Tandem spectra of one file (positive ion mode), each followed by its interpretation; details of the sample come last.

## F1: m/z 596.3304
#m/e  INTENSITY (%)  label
95.081  3
109.095  2
115.034  17
123.111  3
140.065  3
155.002  3
171.058  7
184.065  13
189.067  14  C8H14O3P+
190.071  3
267.256  12
268.260  4
310.297  4
341.289  21
342.294  6
395.296  2
421.253  2
455.317  100  C29H43O4+
456.320  39
457.322  7
What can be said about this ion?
Level 3: PE 26:6 | C31H50NO8P | [M+H]+. tR 7.1 min.

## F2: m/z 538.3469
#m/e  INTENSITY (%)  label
91.056  3
104.106  16  C5H14NO+
109.103  3
125.000  4
142.032  3
160.965  3
166.065  5  C12H8N+
184.073  100
185.076  11
253.002  3
253.073  4
281.087  4
285.181  3
321.239  4
337.274  4
348.161  3
351.190  3
353.261  3
370.166  3
375.689  3
502.326  6  C26H49NO6P+ (2 H2O lost)
502.415  3
520.145  3
520.338  19  C26H51NO7P+ (H2O lost)
521.342  4
522.340  6
535.301  3
536.332  3
What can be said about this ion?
Composition C26H53NO8P+; not identified further. Confidence 1.00. tR 4.5 min.

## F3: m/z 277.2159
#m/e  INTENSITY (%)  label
91.053  9  C7H7+
93.067  7
99.987  10
103.052  7
104.034  7
104.057  6
105.065  6
107.085  17  C8H11+
117.070  12  C9H9+
119.084  100  C9H11+
133.100  11  C10H13+
135.086  8
136.926  7
136.957  6
137.096  6  C9H13O+
145.028  7
149.020  8
152.946  10
155.869  6
157.099  8
183.112  6
188.973  6
217.095  6
229.104  6
229.158  7  C16H21O+ (C2H8O lost)
235.048  6
238.081  6
247.196  6
Best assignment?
Composition C18H29O2+; not identified further. Confidence 0.96. tR 4.6 min.

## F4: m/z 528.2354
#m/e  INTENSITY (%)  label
99.055  29  C4H7N2O+
127.050  12  C5H7N2O2+
128.054  4
130.050  15  C5H8NO3+
136.036  6
145.061  100  C5H9N2O3+
146.063  9
153.066  21  C7H9N2O2+
154.074  4
173.100  4  C9H17OS+
179.049  5
181.063  15
191.143  4
193.027  5
199.070  38  C8H11N2O4+
200.075  10
211.072  8  C9H11N2O4+
237.130  9  C14H21OS+
239.065  4
253.126  18
254.124  4
256.092  11  C10H14N3O5+
257.075  4
263.145  23  C16H23OS+
274.102  26
297.164  4
364.154  7
399.188  4
Best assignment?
Likely formula C24H37N3O8S ([M+H]+, ion C24H38N3O8S+). Confidence 0.93. tR 3.5 min.
Possible structures for C24H37N3O8S [M+H]+ (probability): CC(C)(C)c1cc(S(=O)CC(NC(=O)CCC(N)C(=O)O)C(=O)NCC(=O)O)cc(C(C)(C)C)c1O (in silico) 0.21 | something else 0.79

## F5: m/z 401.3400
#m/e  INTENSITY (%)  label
95.085  9  C7H11+
107.085  7  C8H11+
109.101  6  C8H13+
119.084  5  C9H11+
133.100  8  C10H13+
135.116  6  C10H15+
145.100  6  C11H13+
147.116  10  C11H15+
149.094  5
149.132  5  C11H17+
157.100  11  C12H13+
159.115  12  C12H15+
161.095  5  C11H13O+
163.111  6  C11H15O+
171.116  6  C13H15+
173.133  5  C13H17+
175.111  17  C12H15O+
185.133  5  C14H17+
187.148  4  C14H19+
197.130  4  C15H17+
211.149  6  C16H19+
215.142  5  C15H19O+
219.207  5
253.193  7
365.319  13  C27H41+ (2 H2O lost)
383.329  26  C27H43O+ (H2O lost)
384.332  7
401.340  100  C27H45O2+ (precursor)
Which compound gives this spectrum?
Likely formula C27H44O2 ([M+H]+, ion C27H45O2+). Confidence 0.91. tR 9.6 min.
Possible structures for C27H44O2 [M+H]+ (probability): 7-Oxocholesterol, CC(C)CCCC(C)C1CCC2C3C(=O)C=C4CC(O)CCC4(C)C3CCC12C 0.25 | Cholesta-5,7-diene-1,3-diol, CC(C)CCCC(C)C1CCC2C3=CC=C4CC(O)CC(O)C4(C)C3CCC21C 0.13 | alfacalcidol, C=C1C(=CC=C2CCCC3(C)C2CCC3C(C)CCCC(C)C)CC(O)CC1O 0.11 | CC(C)CCCC(C)C1CCC2C3CCC45OC4C(=O)CCC5(C)C3CCC12C 0.05 | something else 0.46

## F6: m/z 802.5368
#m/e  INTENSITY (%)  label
125.000  2
146.982  19  C2H5NaO4P+
184.074  100
185.077  6
487.221  2
597.487  3
619.469  30
620.473  12
621.476  3
743.462  15  C41H69NaO8P+ (C3H9N lost)
744.466  8
800.587  3
802.534  18  C44H78NNaO8P+ (precursor)
What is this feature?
Composition C44H78NNaO8P+; not identified further. Class: Glycerophospholipids. Confidence 0.94. tR 11.6 min.

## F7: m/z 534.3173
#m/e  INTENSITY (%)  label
98.986  3
104.107  17  C5H14NO+
107.067  4
110.073  4
117.072  7
119.087  6
124.999  10  C2H6O4P+
129.050  6
132.081  4
145.102  5
151.052  4
157.103  4
166.057  5
175.147  9  C13H19+
184.073  100
185.087  6
189.171  4
198.065  4
206.989  4
213.166  5
249.219  4  C17H29O+
251.064  4
258.106  4
272.141  4
359.260  6
365.066  4
477.222  5
534.319  24  C26H49NO8P+ (precursor)
What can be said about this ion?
Composition C26H49NO8P+; not identified further. Confidence 0.99. tR 4.4 min.

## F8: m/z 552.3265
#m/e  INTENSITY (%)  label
96.063  3
104.106  29  C5H14NO+
117.072  3
124.047  3
124.999  10  C2H6O4P+
127.006  4
131.046  6
139.112  3
150.035  4
163.072  4
164.113  3
173.192  4
181.030  4
184.073  100
185.077  11
207.009  3
208.131  4
258.109  8  C8H21NO6P+
291.156  4
349.148  4
375.150  3
409.280  5
412.213  6
465.381  4
534.317  13  C26H49NO8P+ (H2O lost)
535.313  5
539.999  5
552.327  15  C26H51NO9P+ (precursor)
What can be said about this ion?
Composition C26H51NO9P+; not identified further. Confidence 0.97. tR 3.6 min.

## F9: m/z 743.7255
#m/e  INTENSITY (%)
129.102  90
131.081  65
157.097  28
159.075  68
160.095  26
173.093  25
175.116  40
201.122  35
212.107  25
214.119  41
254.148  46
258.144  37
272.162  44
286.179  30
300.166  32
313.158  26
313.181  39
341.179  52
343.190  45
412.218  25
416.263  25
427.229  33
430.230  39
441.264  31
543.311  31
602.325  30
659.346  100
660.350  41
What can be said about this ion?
No annotation. tR 2.9 min.

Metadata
Species: Homo sapiens
MS platform: maXis
Study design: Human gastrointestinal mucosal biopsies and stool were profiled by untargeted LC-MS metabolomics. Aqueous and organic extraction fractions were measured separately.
Sample: material: gastrointestinal mucosal biopsy or stool; method: organic extract, maXis
Study: Human dataset
Keywords: Human, Gastrointestinal tract
MassIVE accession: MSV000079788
